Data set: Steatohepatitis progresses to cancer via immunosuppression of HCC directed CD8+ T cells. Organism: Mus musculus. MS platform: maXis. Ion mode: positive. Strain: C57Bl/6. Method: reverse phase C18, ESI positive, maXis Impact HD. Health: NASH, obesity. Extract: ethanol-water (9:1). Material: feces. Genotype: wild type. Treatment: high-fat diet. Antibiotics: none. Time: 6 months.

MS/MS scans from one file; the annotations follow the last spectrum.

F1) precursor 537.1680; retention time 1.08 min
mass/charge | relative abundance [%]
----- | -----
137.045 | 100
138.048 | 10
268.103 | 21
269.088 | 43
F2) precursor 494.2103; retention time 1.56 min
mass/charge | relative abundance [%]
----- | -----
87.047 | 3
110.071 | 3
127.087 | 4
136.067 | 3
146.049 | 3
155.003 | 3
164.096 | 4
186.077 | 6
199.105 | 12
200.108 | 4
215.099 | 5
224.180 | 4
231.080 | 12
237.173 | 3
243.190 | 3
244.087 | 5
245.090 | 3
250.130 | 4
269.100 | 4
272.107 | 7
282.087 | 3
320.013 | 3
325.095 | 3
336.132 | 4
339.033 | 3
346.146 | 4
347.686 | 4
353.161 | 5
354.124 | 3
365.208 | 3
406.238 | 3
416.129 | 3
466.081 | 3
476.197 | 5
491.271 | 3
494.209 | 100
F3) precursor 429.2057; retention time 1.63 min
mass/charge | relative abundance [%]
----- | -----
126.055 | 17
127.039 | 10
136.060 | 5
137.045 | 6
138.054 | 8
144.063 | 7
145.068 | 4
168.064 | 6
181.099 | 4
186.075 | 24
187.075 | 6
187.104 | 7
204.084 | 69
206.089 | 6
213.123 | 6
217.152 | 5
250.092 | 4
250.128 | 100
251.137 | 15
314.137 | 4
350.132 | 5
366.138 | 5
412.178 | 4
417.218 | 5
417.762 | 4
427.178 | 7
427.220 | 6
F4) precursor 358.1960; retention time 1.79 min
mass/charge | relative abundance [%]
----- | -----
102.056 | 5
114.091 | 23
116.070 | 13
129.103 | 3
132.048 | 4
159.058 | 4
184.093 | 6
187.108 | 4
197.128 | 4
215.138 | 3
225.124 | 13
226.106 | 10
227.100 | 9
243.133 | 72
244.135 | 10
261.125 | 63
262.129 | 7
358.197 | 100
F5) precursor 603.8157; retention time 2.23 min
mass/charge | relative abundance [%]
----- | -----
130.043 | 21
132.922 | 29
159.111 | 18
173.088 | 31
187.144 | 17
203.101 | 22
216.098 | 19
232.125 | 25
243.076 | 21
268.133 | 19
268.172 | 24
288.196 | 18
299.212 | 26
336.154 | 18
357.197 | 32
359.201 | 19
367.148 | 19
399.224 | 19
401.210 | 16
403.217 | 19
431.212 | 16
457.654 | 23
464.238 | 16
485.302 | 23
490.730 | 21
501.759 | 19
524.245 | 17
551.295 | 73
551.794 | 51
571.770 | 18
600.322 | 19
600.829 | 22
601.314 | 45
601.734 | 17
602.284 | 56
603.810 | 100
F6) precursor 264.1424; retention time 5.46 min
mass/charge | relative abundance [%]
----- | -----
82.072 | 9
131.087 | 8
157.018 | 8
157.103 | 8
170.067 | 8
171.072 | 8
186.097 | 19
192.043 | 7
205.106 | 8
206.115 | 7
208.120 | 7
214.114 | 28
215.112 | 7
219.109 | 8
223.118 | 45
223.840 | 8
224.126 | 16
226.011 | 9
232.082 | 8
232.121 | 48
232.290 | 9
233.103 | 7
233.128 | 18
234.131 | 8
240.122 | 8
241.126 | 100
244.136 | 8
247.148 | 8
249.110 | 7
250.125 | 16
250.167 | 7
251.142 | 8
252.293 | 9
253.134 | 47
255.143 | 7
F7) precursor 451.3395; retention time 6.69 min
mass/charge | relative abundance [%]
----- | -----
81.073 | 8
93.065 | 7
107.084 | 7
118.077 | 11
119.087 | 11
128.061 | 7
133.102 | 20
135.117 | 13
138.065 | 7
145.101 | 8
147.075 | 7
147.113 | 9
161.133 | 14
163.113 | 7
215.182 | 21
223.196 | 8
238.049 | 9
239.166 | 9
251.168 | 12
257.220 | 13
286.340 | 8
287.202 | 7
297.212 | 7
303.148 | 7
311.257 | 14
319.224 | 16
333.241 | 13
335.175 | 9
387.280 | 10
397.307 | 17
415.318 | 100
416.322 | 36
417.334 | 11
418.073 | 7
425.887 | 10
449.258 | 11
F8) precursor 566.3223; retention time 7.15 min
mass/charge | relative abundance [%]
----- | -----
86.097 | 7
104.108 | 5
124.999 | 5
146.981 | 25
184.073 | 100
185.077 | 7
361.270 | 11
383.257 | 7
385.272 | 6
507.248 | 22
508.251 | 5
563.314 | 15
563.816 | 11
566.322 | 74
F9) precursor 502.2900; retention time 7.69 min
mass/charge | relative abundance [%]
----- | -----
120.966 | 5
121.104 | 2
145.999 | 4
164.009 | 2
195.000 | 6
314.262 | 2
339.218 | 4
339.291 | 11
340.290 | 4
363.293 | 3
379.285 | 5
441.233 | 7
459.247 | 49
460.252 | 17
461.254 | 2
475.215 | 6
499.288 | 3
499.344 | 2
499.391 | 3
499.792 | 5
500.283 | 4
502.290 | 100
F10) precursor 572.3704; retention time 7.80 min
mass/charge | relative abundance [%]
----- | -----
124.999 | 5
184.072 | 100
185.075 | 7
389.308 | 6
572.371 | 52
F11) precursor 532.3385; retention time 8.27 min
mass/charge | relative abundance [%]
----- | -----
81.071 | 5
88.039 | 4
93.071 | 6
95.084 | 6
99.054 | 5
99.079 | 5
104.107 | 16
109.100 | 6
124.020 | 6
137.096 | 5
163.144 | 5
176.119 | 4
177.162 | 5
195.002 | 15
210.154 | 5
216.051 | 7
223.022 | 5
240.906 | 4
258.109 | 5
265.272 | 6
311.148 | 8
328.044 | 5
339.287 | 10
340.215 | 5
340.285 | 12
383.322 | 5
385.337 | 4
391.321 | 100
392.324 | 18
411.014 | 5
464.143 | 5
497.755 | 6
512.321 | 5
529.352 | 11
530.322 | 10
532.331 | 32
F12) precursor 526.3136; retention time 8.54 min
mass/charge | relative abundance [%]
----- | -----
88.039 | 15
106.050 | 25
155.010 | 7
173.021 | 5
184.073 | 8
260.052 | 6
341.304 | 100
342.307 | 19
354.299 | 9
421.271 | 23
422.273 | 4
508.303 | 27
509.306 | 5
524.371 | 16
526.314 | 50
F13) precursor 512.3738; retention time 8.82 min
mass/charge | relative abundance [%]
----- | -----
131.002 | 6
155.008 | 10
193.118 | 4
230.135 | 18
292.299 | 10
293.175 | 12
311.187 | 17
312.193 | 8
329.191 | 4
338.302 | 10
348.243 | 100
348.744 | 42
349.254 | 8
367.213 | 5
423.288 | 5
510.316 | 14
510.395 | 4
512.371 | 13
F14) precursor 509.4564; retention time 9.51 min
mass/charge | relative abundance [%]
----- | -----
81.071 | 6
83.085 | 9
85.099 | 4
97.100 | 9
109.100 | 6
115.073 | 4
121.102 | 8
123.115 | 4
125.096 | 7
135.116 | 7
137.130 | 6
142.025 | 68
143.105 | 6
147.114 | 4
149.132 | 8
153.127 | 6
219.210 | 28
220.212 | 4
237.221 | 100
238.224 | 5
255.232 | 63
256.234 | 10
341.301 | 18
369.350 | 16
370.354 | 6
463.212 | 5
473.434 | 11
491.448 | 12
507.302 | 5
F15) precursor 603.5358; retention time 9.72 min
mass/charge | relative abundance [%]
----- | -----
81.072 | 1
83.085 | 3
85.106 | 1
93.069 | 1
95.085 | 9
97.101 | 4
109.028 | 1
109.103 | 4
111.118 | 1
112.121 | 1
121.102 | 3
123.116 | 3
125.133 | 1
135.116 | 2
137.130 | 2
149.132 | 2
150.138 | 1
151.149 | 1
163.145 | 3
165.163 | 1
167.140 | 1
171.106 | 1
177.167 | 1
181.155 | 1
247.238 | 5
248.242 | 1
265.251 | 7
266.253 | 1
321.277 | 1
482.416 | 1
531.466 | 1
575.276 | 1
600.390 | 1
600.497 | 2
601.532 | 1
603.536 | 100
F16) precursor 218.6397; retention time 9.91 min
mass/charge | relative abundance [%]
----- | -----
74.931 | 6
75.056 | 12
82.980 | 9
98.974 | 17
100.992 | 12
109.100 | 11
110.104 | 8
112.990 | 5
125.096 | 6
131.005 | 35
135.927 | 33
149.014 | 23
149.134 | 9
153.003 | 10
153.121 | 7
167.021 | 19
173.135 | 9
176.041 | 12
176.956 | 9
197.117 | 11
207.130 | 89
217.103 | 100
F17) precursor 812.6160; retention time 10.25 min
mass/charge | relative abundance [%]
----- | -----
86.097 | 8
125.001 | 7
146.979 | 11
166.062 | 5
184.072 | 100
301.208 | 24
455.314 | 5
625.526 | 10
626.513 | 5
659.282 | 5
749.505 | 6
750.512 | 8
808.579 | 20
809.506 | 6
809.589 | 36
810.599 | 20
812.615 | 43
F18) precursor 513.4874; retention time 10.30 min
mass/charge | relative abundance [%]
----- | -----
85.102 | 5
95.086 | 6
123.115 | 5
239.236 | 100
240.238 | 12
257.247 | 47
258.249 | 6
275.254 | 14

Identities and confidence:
F1 (537.1680): Ion formula C20H25N8O10+; adduct and structure open. Class: Purine nucleosides.
Ranked candidates for C10H12N4O5 [2M+H]+: Inosine, O=c1nc[nH]c2c1ncn2C1OC(CO)C(O)C1O, p=30%; something else, p=70%
F2 (494.2103): C25H26F2N7O2+ fits the precursor and fragments; [M+H]+ of C25H25F2N7O2. Structure not assigned.
F3 (429.2057): Likely formula C16H29NO11 ([M+NH4]+, ion C16H33N2O11+).
Ranked candidates for C16H29NO11 [M+NH4]+: CCOC1OC(CO)C(O)C(OC2OC(CO)C(O)C(O)C2O)C1NC(C)=O (in silico), p=19%; something else, p=81%
F4 (358.1960): Fragments: 243.133 C11H19N2O4+, 114.091 C6H12NO+. Likely formula C16H27N3O6 ([M+H]+, ion C16H28N3O6+).
F5 (603.8157): Not annotated.
F6 (264.1424): No confident match or formula.
F7 (451.3395): Ion formula C27H47O5+; adduct and structure open.
F8 (566.3223): Peaks explained: 507.248 C25H41NaO7P+, 146.981 C2H5NaO4P+, 86.097 C5H12N+. Ion formula C28H50NNaO7P+; adduct and structure open.
F9 (502.2900): Level 3: C23H46NO7P | [M+Na]+ | LPE 18:1 or isomer.
F10 (572.3704): Peaks explained: 184.072 C5H15NO4P+, 124.999 C2H6O4P+. Likely formula C30H54NO7P ([M+H]+, ion C30H55NO7P+).
F11 (532.3385): Main product ions: 391.321 C25H43O3+, 340.285 C20H38NO3+, 339.287 C21H39O3+. Lipid: LPE 22:3 (C27H50NO7P, [M+H]+).
F12 (526.3136): Fragments: 508.303 C24H47NO8P+, 341.304 C21H41O3+, 106.050 C3H8NO3+. Ion formula C24H49NO9P+; adduct and structure open. Class: Glycerophospholipids.
F13 (512.3738): No annotation.
F14 (509.4564): Ion formula C32H61O4+; adduct and structure open.
F15 (603.5358): Assigned ions: 265.251 C18H33O+, 97.101 C7H13+, 95.085 C7H11+. Likely formula C39H72O5 ([M+H-H2O]+, ion C39H71O4+).
F16 (218.6397): Unassigned.
F17 (812.6160): [M+H]+ of PC 38:3, C46H86NO8P.
F18 (513.4874): Ion formula C32H65O4+; adduct and structure open. Class: Fatty Acyls.
